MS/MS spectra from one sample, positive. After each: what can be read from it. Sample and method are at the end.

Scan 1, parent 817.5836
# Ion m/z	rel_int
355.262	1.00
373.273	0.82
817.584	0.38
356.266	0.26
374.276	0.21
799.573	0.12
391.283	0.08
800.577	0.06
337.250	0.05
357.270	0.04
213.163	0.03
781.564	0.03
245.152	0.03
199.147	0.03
Composition C48H81O10+; not identified further. Class: Steroids and steroid derivatives. Confidence 1.00. Elutes at 4.5 min.
Peaks:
- 817.584 = C48H81O10+ precursor
- 799.573 = C48H79O9+ (loss of H2O)
- 391.283 = C24H39O4+
- 373.273 = C24H37O3+
- 355.262 = C24H35O2+
- 337.250 = C24H33O+

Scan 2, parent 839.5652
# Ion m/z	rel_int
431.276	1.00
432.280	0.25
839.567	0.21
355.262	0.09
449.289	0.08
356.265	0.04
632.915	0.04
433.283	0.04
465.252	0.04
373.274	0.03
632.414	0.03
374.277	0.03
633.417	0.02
Composition C48H80NaO10+; not identified further. Class: Steroids and steroid derivatives. Confidence 1.00. Elutes at 4.5 min.

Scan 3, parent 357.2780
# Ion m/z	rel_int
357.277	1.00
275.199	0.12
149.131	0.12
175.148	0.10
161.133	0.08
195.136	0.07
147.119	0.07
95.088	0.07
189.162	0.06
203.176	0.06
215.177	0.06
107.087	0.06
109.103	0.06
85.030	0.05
Composition C24H37O2+; not identified further. Class: Steroids and steroid derivatives. Confidence 0.99. Elutes at 5.2 min.
Peaks:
- 357.277 = C24H37O2+ precursor
- 275.199 = C18H27O2+ (loss of C6H10)
- 215.177 = C16H23+
- 195.136 = C12H19O2+
- 189.162 = C14H21+
- 175.148 = C13H19+
- 161.133 = C12H17+
- 149.131 = C11H17+

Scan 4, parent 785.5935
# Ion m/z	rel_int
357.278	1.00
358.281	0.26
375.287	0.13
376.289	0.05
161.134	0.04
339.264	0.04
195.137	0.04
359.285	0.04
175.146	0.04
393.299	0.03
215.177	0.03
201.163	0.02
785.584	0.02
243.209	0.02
Composition C48H81O8+; not identified further. Class: Steroids and steroid derivatives. Confidence 1.00. Elutes at 5.2 min.
Peaks:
- 785.584 = C48H81O8+ precursor
- 375.287 = C24H39O3+
- 357.278 = C24H37O2+

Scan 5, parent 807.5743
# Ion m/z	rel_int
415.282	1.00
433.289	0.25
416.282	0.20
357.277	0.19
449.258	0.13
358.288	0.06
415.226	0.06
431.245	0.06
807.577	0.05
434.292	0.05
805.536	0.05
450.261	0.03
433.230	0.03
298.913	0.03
Composition C48H80NaO8+; not identified further. Class: Steroids and steroid derivatives. Confidence 1.00. Elutes at 5.2 min.
Peaks:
- 807.577 = C48H80NaO8+ precursor
- 431.245 = C25H35O6+

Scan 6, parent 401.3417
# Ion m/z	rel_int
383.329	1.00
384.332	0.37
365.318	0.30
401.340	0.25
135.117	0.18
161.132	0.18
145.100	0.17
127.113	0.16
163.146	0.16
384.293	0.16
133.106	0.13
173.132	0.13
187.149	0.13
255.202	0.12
Composition C27H45O2+; not identified further. Confidence 0.94. Elutes at 5.3 min.
Peaks:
- 401.340 = C27H45O2+ precursor
- 383.329 = C27H43O+ (loss of H2O)
- 365.318 = C27H41+ (loss of 2 H2O)
- 187.149 = C14H19+
- 173.132 = C13H17+
- 161.132 = C12H17+
- 145.100 = C11H13+
- 135.117 = C10H15+
- 127.113 = C8H15O+
Candidates, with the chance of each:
- alfacalcidol, C=C1C(=CC=C2CCCC3(C)C2CCC3C(C)CCCC(C)C)CC(O)CC1O as [M+H]+, p=0.46
- 7alpha,25-dihydroxycholesterol, CC(CCCC(C)(C)O)C1CCC2C3C(O)C=C4CC(O)CCC4(C)C3CCC12C as [M+H-H2O]+, p=0.06
- 25-Hydroxytachysterol 3, CC1=C(C=CC2=CCCC3(C)C2CCC3C(C)CCCC(C)(C)O)CC(O)CC1 as [M+H]+, p=0.05
- other, p=0.43

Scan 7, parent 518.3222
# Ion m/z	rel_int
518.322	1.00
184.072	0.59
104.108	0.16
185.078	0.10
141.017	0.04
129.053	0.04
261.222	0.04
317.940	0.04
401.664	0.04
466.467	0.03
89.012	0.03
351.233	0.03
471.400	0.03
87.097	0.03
[M+H]+ of LPC 18:3, C26H48NO7P (rule-based lipid annotation). Elutes at 5.5 min.
Peaks:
- 518.322 = C26H49NO7P+ precursor
- 261.222 = C18H29O+
- 184.072 = C5H15NO4P+
- 141.017 = C6H5O4+
- 129.053 = C6H9O3+
- 104.108 = C5H14NO+

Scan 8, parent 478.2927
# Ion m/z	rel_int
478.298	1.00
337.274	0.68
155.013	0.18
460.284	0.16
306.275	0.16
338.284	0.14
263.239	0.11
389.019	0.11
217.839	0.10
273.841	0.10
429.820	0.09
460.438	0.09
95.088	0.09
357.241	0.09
[M+H]+ of LPE 18:2, C23H44NO7P (rule-based lipid annotation). Elutes at 5.6 min.
Peaks:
- 460.284 = C23H43NO6P+ (loss of H2O)
- 357.241 = C16H38O6P+
- 338.284 = C17H41NO3P+
- 337.274 = C21H37O3+
- 263.239 = C18H31O+

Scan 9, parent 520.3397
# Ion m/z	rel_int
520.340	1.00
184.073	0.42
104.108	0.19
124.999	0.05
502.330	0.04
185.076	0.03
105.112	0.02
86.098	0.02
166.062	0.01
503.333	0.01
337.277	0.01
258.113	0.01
[M+H]+ of LPC 18:2, C26H50NO7P (rule-based lipid annotation). Elutes at 5.9 min.
Peaks:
- 520.340 = C26H51NO7P+ precursor
- 502.330 = C26H49NO6P+ (loss of H2O)
- 184.073 = C5H15NO4P+
- 124.999 = C2H6O4P+
- 104.108 = C5H14NO+

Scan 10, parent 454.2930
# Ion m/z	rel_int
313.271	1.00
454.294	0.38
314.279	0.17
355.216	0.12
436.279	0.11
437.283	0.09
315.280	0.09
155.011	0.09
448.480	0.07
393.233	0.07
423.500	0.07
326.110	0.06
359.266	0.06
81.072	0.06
lysophosphatidylethanolamine; LPE 16:0; C21H44NO7P; [M+H]+. Elutes at 5.9 min.
Peaks:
- 454.294 = C21H45NO7P+ precursor
- 436.279 = C21H43NO6P+ (loss of H2O)
- 313.271 = C19H37O3+
- 155.011 = C3H8O5P+

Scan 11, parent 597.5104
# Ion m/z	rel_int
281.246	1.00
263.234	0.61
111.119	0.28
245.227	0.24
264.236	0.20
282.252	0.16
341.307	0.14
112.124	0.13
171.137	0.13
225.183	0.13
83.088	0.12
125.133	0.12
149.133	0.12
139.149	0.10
Composition C36H69O6+; not identified further. Class: Fatty Acyls. Confidence 0.99. Elutes at 6.0 min.
Peaks:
- 341.307 = C21H41O3+
- 281.246 = C18H33O2+
- 263.234 = C18H31O+
- 245.227 = C18H29+
- 225.183 = C14H25O2+
- 171.137 = C10H19O2+
- 149.133 = C11H17+
- 139.149 = C10H19+
- 125.133 = C9H17+

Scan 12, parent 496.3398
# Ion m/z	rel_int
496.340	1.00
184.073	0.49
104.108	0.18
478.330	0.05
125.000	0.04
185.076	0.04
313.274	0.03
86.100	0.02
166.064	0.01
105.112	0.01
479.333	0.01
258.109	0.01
Level 3: LPC 16:0 | C24H50NO7P | [M+H]+. Elutes at 6.1 min.
Peaks:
- 496.340 = C24H51NO7P+ precursor
- 478.330 = C24H49NO6P+ (loss of H2O)
- 313.274 = C19H37O3+
- 184.073 = C5H15NO4P+
- 125.000 = C2H6O4P+
- 104.108 = C5H14NO+

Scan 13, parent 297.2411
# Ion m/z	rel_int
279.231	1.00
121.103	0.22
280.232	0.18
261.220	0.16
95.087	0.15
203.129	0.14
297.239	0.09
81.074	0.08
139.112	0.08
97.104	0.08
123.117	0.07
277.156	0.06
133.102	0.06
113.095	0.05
Composition C18H33O3+; not identified further. Confidence 1.00. Elutes at 6.2 min.
Peaks:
- 297.239 = C18H33O3+ precursor
- 279.231 = C18H31O2+ (loss of H2O)
- 261.220 = C18H29O+ (loss of 2 H2O)
- 139.112 = C9H15O+
- 133.102 = C10H13+
- 123.117 = C9H15+
- 121.103 = C9H13+
- 113.095 = C7H13O+
- 95.087 = C7H11+

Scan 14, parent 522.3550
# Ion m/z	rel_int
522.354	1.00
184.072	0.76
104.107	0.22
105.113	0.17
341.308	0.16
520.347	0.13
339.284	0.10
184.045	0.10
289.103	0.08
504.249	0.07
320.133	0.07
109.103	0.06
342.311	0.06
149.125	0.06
Fragments are those of a lysophosphatidylcholine. Mass fits LPC 18:1, C26H52NO7P, as [M+H]+. Elutes at 6.3 min.
Peaks:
- 184.072 = C5H15NO4P+
- 109.103 = C8H13+
- 104.107 = C5H14NO+

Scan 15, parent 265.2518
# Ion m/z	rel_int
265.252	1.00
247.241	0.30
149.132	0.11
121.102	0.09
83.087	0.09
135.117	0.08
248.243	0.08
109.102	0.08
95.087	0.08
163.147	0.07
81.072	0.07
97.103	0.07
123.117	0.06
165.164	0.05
Ion formula probably C18H33O+. Confidence 0.72. Elutes at 6.3 min.
Peaks:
- 265.252 = C18H33O+ precursor
- 247.241 = C18H31+ (loss of H2O)
- 165.164 = C12H21+
- 163.147 = C12H19+
- 149.132 = C11H17+
- 135.117 = C10H15+
- 123.117 = C9H15+
- 121.102 = C9H13+
- 109.102 = C8H13+
- 95.087 = C7H11+

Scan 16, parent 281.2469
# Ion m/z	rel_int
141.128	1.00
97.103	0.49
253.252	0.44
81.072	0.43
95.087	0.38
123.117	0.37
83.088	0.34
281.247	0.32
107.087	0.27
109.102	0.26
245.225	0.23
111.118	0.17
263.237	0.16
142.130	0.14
Composition C18H33O2+; not identified further. Confidence 1.00. Elutes at 6.5 min.
Peaks:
- 281.247 = C18H33O2+ precursor
- 263.237 = C18H31O+ (loss of H2O)
- 253.252 = C17H33O+ (loss of CO)
- 245.225 = C18H29+ (loss of 2 H2O)
- 141.128 = C9H17O+
- 123.117 = C9H15+
- 111.118 = C8H15+
- 109.102 = C8H13+
- 107.087 = C8H11+

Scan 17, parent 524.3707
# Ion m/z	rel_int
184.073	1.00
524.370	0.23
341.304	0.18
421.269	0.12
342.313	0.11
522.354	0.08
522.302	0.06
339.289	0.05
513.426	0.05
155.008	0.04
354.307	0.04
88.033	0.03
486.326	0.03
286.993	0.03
Composition C26H55NO7P+; not identified further. Class: Glycerophospholipids. Confidence 0.99. Elutes at 6.8 min.
Peaks:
- 524.370 = C26H55NO7P+ precursor
- 421.269 = C21H42O6P+
- 342.313 = C24H40N+
- 341.304 = C21H41O3+
- 339.289 = C21H39O3+
- 184.073 = C5H15NO4P+

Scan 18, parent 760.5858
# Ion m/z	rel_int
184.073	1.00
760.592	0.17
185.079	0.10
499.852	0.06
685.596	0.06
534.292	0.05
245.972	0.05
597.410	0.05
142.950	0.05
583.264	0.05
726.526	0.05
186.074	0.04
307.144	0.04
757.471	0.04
Lipid: PC 34:1 (C42H82NO8P, [M+H]+). Elutes at 6.9 min.
Peaks:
- 760.592 = C42H83NO8P+ precursor
- 307.144 = C17H24O3P+
- 186.074 = C8H12NO4+
- 184.073 = C5H15NO4P+

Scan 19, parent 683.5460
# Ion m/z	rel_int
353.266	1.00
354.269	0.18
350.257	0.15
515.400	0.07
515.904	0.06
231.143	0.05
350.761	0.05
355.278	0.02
Composition C38H76NaO8+; not identified further. Confidence 0.99. Elutes at 6.9 min.

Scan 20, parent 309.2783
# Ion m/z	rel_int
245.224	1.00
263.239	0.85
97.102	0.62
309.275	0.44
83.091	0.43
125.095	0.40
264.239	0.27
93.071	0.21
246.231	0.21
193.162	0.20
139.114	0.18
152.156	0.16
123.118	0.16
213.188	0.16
Composition C20H37O2+; not identified further. Confidence 0.98. Elutes at 7.1 min.
Peaks:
- 263.239 = C18H31O+ (loss of C2H6O)
- 245.224 = C18H29+ (loss of C2H8O2)
- 125.095 = C8H13O+
- 123.118 = C9H15+
- 97.102 = C7H13+
- 93.071 = C7H9+

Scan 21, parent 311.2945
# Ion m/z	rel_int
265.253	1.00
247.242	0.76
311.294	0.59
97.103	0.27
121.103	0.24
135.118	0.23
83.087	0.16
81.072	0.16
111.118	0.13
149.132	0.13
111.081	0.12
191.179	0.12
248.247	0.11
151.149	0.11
C20H39O2+; most likely C20H38O2 as [M+H]+. No structure assigned. Class: Fatty Acyls. Confidence 0.97. Elutes at 7.5 min.
Peaks:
- 311.294 = C20H39O2+ precursor
- 265.253 = C18H33O+ (loss of C2H6O)
- 247.242 = C18H31+ (loss of C2H8O2)
- 151.149 = C11H19+
- 149.132 = C11H17+
- 135.118 = C10H15+
- 111.118 = C8H15+
- 111.081 = C7H11O+
- 97.103 = C7H13+

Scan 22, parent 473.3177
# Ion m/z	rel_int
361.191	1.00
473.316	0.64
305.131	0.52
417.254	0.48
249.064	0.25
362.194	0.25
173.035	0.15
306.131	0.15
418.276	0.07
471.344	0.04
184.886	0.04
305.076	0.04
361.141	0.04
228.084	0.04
C29H46O3P+; most likely C29H45O3P as [M+H]+. No structure assigned. Class: Benzene and substituted derivatives. Confidence 0.91. Elutes at 8.2 min.
Peaks:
- 473.316 = C29H46O3P+ precursor
- 417.254 = C25H38O3P+ (loss of C4H8)
- 361.191 = C21H30O3P+
- 305.131 = C17H22O3P+
- 173.035 = C7H10O3P+
Candidates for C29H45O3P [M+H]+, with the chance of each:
- CC(C)(C)c1ccc(OP(C)(=O)Oc2ccc(C(C)(C)C)cc2C(C)(C)C)c(C(C)(C)C)c1, p=0.25
- bis(2,4-ditert-butylphenyl) methyl phosphite, COP(Oc1ccc(C(C)(C)C)cc1C(C)(C)C)Oc1ccc(C(C)(C)C)cc1C(C)(C)C, p=0.14
- Cc1cc(C(C)(C)C)c(OP(O)Oc2ccc(C(C)(C)C)cc2C(C)(C)C)c(C(C)(C)C)c1, p=0.11
- other, p=0.50

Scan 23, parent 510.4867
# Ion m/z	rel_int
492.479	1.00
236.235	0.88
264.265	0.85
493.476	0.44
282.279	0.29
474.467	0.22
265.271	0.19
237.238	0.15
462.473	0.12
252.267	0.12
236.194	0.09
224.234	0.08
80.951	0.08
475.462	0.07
[M+H]+ of Cer 32:1;O2, C32H63NO3 (rule-based lipid annotation). Elutes at 9.2 min.
Peaks:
- 492.479 = C32H62NO2+ (loss of H2O)
- 474.467 = C32H60NO+ (loss of 2 H2O)
- 282.279 = C18H36NO+
- 252.267 = C17H34N+
- 236.235 = C16H30N+

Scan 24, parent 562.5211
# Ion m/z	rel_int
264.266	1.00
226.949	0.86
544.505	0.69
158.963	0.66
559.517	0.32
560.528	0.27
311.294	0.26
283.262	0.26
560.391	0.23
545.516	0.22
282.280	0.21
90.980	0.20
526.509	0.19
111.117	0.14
Fragments are those of a ceramide. Mass fits Cer 18:1;O2/18:2, C36H67NO3, as [M+H]+. Elutes at 9.3 min.
Peaks:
- 544.505 = C36H66NO2+ (loss of H2O)
- 311.294 = C20H39O2+
- 283.262 = C18H35O2+
- 282.280 = C18H36NO+
- 264.266 = C18H34N+
- 111.117 = C8H15+

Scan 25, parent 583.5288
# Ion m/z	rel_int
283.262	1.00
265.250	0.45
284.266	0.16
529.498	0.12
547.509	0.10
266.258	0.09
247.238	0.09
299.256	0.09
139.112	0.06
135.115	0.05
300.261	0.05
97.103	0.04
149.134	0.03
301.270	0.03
C36H71O5+; most likely C36H70O5 as [M+H]+. No structure assigned. Class: Fatty Acyls. Confidence 0.97. Elutes at 9.4 min.
Peaks:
- 547.509 = C36H67O3+ (loss of 2 H2O)
- 529.498 = C36H65O2+ (loss of 3 H2O)
- 299.256 = C18H35O3+
- 283.262 = C18H35O2+
- 265.250 = C18H33O+
- 139.112 = C9H15O+
- 135.115 = C10H15+
Candidates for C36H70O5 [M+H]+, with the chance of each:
- 12-(12-hydroxyoctadecanoyloxy)octadecanoic acid, CCCCCCC(O)CCCCCCCCCCC(=O)OC(CCCCCC)CCCCCCCCCCC(=O)O, p=0.13
- 12-(7-hydroxyoctadecanoyloxy)octadecanoic acid, CCCCCCCCCCCC(O)CCCCCC(=O)OC(CCCCCC)CCCCCCCCCCC(=O)O, p=0.06
- other, p=0.81

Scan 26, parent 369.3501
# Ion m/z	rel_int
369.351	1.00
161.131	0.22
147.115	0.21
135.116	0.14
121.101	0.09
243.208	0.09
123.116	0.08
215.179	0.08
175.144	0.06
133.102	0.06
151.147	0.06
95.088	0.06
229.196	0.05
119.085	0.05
Composition C27H45+; not identified further. Class: Steroids and steroid derivatives. Confidence 1.00. Elutes at 9.5 min.
Peaks:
- 369.351 = C27H45+ precursor
- 243.208 = C18H27+
- 229.196 = C17H25+
- 215.179 = C16H23+
- 161.131 = C12H17+
- 151.147 = C11H19+
- 147.115 = C11H15+
- 135.116 = C10H15+
- 133.102 = C10H13+
- 123.116 = C9H15+
- 121.101 = C9H13+
- 119.085 = C9H11+

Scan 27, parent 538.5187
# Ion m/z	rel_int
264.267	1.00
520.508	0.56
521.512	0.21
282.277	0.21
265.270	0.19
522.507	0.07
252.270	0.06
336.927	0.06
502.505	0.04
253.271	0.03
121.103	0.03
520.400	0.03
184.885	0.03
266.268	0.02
[M+H]+ of Cer 18:1;O2/16:0, C34H67NO3 (rule-based lipid annotation). Elutes at 9.7 min.
Peaks:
- 520.508 = C34H66NO2+ (loss of H2O)
- 282.277 = C18H36NO+
- 264.267 = C18H34N+
- 252.270 = C17H34N+

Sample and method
Organism: Homo sapiens
Mass spectrometer: impact
Sample: time: day 12; method: C18 reverse phase, ESI positive, Maxis Impact HD; clinical group: healthy; material: feces; extract: ethanol-water (9:1)
Data set: Malawi Legume Study
